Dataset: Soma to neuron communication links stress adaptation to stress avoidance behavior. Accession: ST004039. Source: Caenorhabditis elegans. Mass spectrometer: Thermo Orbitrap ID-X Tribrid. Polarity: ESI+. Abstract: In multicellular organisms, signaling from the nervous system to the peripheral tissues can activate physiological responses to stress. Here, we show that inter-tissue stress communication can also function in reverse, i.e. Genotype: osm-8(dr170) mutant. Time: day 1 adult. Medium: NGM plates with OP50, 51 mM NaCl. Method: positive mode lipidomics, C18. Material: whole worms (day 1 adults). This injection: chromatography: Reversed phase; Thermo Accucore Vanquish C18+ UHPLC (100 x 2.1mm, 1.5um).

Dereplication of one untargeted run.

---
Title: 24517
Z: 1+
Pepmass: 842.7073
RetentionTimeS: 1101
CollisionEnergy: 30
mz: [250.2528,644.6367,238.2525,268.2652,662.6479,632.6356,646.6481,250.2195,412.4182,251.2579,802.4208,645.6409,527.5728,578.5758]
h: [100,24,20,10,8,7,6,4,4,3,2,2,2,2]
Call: [M+H]+ of HexCer 43:1;O3, C49H95NO9.
Assigned peaks: 238.2525 C16H32N+; 250.2528 C17H32N+; 646.6481 C43H84NO2+

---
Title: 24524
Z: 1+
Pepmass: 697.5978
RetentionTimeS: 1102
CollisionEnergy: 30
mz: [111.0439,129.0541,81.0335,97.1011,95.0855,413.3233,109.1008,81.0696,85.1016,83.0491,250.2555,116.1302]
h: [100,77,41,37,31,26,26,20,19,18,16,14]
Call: Ion C42H81O7+, likely [M+H]+ of C42H80O7; structure open.
Assigned peaks: 81.0335 C5H5O+; 81.0696 C6H9+; 83.0491 C5H7O+; 85.1016 C6H13+; 95.0855 C7H11+; 97.1011 C7H13+; 109.1008 C8H13+; 111.0439 C6H7O2+; 129.0541 C6H9O3+
Chance of each structure for C42H80O7 [M+H]+: CCCCCCCCCCCCCCCCCC(=O)OC(CO)C1OCC(O)C1OC(=O)CCCCCCCCCCCCCCCCC (11%); CC(C)CCCCCCCCCCCCCCC(=O)OCC(OC(=O)CCCCCCCCCCCCCCC(C)C)C1OCC(O)C1O (10%); CCCCCCCCCCCCCCCCCC(=O)OCC(OC(=O)CCCCCCCCCCCCCCCCC)C1OCC(O)C1O (9%); CCCCCCCCCCCCCCCCCC(=O)OCC1OCC(O)C(OC(=O)CCCCCCCCCCCCCCCCC)C1O (5%); not listed (65%)

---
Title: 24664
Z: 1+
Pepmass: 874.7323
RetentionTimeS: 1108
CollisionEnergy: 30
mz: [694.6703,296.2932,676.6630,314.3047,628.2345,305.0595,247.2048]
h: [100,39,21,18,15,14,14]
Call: Ion C50H100NO10+, likely [M+H]+ of C50H99NO10; structure open.
Assigned peaks: 247.2048 C17H27O+; 314.3047 C19H40NO2+; 694.6703 C44H88NO4+

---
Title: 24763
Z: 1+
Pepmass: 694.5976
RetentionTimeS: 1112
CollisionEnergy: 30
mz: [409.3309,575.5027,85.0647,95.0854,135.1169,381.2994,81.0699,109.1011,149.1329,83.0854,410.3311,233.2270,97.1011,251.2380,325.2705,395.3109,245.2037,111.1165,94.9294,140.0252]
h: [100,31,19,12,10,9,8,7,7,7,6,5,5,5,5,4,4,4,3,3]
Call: Ion C42H80NO6+, likely [M+NH4]+ of C42H76O6; structure open. Class: Glycerolipids.
Assigned peaks: 81.0699 C6H9+; 83.0854 C6H11+; 85.0647 C5H9O+; 95.0854 C7H11+; 97.1011 C7H13+; 109.1011 C8H13+; 135.1169 C10H15+; 149.1329 C11H17+; 381.2994 C23H41O4+; 409.3309 C25H45O4+; 575.5027 C37H67O4+

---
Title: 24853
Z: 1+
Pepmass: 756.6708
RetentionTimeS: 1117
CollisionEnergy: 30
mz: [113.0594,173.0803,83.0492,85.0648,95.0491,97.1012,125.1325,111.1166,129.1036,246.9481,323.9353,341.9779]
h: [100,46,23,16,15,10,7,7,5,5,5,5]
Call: Tentative composition C45H90NO7+.
Assigned peaks: 83.0492 C5H7O+; 85.0648 C5H9O+; 95.0491 C6H7O+; 97.1012 C7H13+; 111.1166 C8H15+; 113.0594 C6H9O2+; 125.1325 C9H17+; 173.0803 C8H13O4+

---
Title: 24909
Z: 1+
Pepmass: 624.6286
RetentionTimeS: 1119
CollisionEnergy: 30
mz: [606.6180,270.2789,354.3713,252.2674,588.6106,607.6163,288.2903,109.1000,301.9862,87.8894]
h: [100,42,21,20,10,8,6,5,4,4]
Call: Ion C40H82NO3+, likely [M+H]+ of C40H81NO3; structure open.
Assigned peaks: 252.2674 C17H34N+; 270.2789 C17H36NO+; 354.3713 C23H48NO+; 606.6180 C40H80NO2+

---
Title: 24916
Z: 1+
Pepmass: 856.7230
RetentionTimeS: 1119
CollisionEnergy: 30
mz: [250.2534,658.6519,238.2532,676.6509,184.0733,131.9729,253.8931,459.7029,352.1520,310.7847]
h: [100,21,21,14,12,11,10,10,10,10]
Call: [M+H]+ of HexCer 44:1;O3, C50H97NO9.
Assigned peaks: 184.0733 C9H12O4+•; 238.2532 C16H32N+; 250.2534 C17H32N+; 676.6509 C48H84O+•

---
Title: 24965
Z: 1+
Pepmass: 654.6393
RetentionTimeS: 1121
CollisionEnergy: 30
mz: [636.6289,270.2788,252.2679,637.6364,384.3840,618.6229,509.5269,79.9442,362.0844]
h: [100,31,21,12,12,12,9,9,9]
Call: Ion C41H84NO4+, likely [M+H]+ of C41H83NO4; structure open.
Assigned peaks: 252.2679 C17H34N+; 270.2788 C17H36NO+; 384.3840 C24H50NO2+; 509.5269 C34H69O2+; 636.6289 C41H82NO3+

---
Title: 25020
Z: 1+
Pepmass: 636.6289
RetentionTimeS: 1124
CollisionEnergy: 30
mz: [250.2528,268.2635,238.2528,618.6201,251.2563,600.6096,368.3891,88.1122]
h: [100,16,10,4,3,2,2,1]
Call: The ion is C41H82NO3+. Co-elutes with 24965, which gives this ion as a fragment: possibly formed in the source.
Assigned peaks: 238.2528 C16H32N+; 250.2528 C17H32N+; 268.2635 C17H34NO+

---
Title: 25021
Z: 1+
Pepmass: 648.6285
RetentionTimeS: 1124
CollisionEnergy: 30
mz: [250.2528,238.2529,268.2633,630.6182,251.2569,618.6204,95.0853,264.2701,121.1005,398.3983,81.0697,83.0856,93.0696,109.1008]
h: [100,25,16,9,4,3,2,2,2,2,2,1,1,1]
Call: Ion C42H82NO3+, likely [M+H]+ of C42H81NO3; structure open.
Assigned peaks: 238.2529 C16H32N+; 250.2528 C17H32N+; 268.2633 C17H34NO+; 630.6182 C42H80NO2+

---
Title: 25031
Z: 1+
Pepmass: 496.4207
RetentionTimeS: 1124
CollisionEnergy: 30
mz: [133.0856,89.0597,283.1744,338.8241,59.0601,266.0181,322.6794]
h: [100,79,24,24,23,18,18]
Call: Ion C26H58NO7+, likely [M+NH4]+ of C26H54O7; structure open.
Assigned peaks: 283.1744 C12H27O7+
Chance of each structure for C26H54O7 [M+NH4]+: 3,6,9,12,15,18-Hexaoxadotriacontan-1-ol, CCCCCCCCCCCCCCOCCOCCOCCOCCOCCOCCO (20%); not listed (80%)

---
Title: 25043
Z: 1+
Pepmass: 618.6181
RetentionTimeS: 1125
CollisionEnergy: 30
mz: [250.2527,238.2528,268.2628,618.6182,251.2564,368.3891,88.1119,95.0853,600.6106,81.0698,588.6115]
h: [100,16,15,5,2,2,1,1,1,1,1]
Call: The ion is C41H80NO2+. Class: Sphingolipids.
Assigned peaks: 238.2528 C16H32N+; 250.2527 C17H32N+; 268.2628 C17H34NO+; 618.6182 precursor

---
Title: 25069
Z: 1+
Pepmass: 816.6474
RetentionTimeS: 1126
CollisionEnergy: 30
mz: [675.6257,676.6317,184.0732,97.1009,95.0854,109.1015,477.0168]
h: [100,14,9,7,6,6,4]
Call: The ion is C46H91NO8P+.
Assigned peaks: 95.0854 C7H11+; 97.1009 C7H13+; 109.1015 C8H13+; 184.0732 C5H15NO4P+; 675.6257 C44H83O4+

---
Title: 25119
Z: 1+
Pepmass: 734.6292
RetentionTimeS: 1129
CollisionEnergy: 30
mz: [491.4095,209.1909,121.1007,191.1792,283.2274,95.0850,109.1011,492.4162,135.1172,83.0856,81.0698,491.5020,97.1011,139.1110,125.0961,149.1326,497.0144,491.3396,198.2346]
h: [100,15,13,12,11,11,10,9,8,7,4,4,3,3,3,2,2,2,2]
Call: Lipid: TG 42:3 (C45H80O6, [M+NH4]+).
Assigned peaks: 81.0698 C6H9+; 83.0856 C6H11+; 95.0850 C7H11+; 109.1011 C8H13+; 121.1007 C9H13+; 135.1172 C10H15+; 191.1792 C14H23+; 491.4095 C31H55O4+

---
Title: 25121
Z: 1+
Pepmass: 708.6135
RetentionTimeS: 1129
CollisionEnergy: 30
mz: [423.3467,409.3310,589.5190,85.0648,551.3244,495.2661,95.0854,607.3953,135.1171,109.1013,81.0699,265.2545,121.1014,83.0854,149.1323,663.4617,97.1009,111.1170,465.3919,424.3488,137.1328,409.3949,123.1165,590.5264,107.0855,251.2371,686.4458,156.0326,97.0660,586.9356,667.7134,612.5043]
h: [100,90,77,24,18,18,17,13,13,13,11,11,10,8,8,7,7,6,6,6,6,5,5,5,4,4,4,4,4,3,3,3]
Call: Tentative composition C43H82NO6+.
Assigned peaks: 81.0699 C6H9+; 83.0854 C6H11+; 85.0648 C5H9O+; 95.0854 C7H11+; 97.1009 C7H13+; 109.1013 C8H13+; 111.1170 C8H15+; 121.1014 C9H13+; 123.1165 C9H15+; 135.1171 C10H15+; 137.1328 C10H17+; 149.1323 C11H17+; 409.3310 C25H45O4+; 423.3467 C26H47O4+; 465.3919 C29H53O4+; 589.5190 C38H69O4+

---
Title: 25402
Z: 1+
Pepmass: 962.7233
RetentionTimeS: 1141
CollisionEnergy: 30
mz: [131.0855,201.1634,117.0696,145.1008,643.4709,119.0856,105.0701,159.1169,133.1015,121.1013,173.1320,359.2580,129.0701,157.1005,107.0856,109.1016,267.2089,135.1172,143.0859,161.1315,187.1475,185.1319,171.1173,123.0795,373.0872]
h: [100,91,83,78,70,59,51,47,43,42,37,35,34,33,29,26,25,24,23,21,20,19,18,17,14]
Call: Tentative: TG 60:15 (C63H92O6, [M+NH4]+).
Assigned peaks: 105.0701 C8H9+; 107.0856 C8H11+; 109.1016 C8H13+; 117.0696 C9H9+; 119.0856 C9H11+; 121.1013 C9H13+; 123.0795 C8H11O+; 129.0701 C10H9+; 131.0855 C10H11+; 133.1015 C10H13+; 135.1172 C10H15+; 143.0859 C11H11+; 145.1008 C11H13+; 157.1005 C12H13+; 159.1169 C12H15+; 161.1315 C12H17+; 171.1173 C13H15+; 173.1320 C13H17+; 185.1319 C14H17+; 187.1475 C14H19+; 201.1634 C15H21+; 359.2580 C23H35O3+; 643.4709 C43H63O4+

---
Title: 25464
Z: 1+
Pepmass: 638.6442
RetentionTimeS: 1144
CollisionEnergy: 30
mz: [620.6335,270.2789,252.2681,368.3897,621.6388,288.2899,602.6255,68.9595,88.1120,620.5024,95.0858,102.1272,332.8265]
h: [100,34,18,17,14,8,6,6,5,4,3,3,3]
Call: Ion C41H84NO3+, likely [M+H]+ of C41H83NO3; structure open.
Assigned peaks: 88.1120 C5H14N+; 252.2681 C17H34N+; 270.2789 C17H36NO+; 288.2899 C17H38NO2+; 620.6335 C41H82NO2+

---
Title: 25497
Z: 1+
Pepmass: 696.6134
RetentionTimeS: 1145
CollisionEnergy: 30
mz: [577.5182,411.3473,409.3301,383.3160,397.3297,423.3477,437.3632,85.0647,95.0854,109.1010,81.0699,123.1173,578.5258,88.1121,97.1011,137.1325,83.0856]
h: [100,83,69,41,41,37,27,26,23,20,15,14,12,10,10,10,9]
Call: The ion is C42H82NO6+.
Assigned peaks: 81.0699 C6H9+; 83.0856 C6H11+; 85.0647 C5H9O+; 95.0854 C7H11+; 97.1011 C7H13+; 109.1010 C8H13+; 123.1173 C9H15+; 137.1325 C10H17+; 383.3160 C23H43O4+; 397.3297 C24H45O4+; 409.3301 C25H45O4+; 411.3473 C25H47O4+; 577.5182 C37H69O4+
